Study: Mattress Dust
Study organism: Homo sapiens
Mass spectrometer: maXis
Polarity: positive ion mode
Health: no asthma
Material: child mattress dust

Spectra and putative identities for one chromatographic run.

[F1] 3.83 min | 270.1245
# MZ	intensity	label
92.048	6.90	C6H6N+
131.060	39.94	C8H7N2+
132.061	6.85
177.066	5.55	C9H9N2O2+ (C6H7N lost)
195.091	100.00	C13H11N2+ (C2H5NO2 lost)
196.095	7.01
224.120	5.15	C14H14N3+ (CH2O2 lost)
270.123	15.49	C15H16N3O2+ precursor
Likely formula C15H15N3O2 ([M+H]+, ion C15H16N3O2+).
Chance of each structure for C15H15N3O2 [M+H]+: 2-(dianilinomethylideneamino)acetic acid, O=C(O)CN=C(Nc1ccccc1)Nc1ccccc1: 0.43 | none of these: 0.57

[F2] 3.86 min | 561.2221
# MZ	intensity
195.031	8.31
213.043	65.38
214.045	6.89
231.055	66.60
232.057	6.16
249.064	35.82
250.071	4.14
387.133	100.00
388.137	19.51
Likely formula C15H15N3O2 ([2M+Na]+, ion C30H30N6NaO4+). This ion alone may not settle the call.

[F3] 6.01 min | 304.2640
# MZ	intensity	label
105.068	6.96	C8H9+
119.086	13.87	C9H11+
132.086	5.46
133.102	17.82
161.134	100.00	C12H17+
162.135	14.32
304.266	12.82	C20H34NO+ precursor
The ion is C20H34NO+.

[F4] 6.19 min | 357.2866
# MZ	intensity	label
109.099	5.99
112.086	22.66	C5H10N3+
114.102	8.05	C5H12N3+
115.087	10.93	C5H11N2O+
116.070	24.08	C5H10NO2+
130.098	15.33	C5H12N3O+
157.108	5.39	C6H13N4O+
158.092	79.83	C6H12N3O2+
159.097	6.16
175.119	59.96	C6H15N4O2+
200.198	10.82
254.247	5.85	C16H32NO+
298.238	50.05	C17H32NO3+ (CH5N3 lost)
299.240	6.72
339.272	5.71	C18H35N4O2+ (H2O lost)
340.260	20.37	C18H34N3O3+ (NH3 lost)
341.262	6.86
357.286	100.00	C18H37N4O3+ precursor
[M+H]+, C18H36N4O3, CCCCCCCCCCCC(=O)NC(CCCN=C(N)N)C(=O)O, Arg-C12:0 [level 2] Chain, branch and double-bond positions are not determined. Class: Carboxylic acids and derivatives.
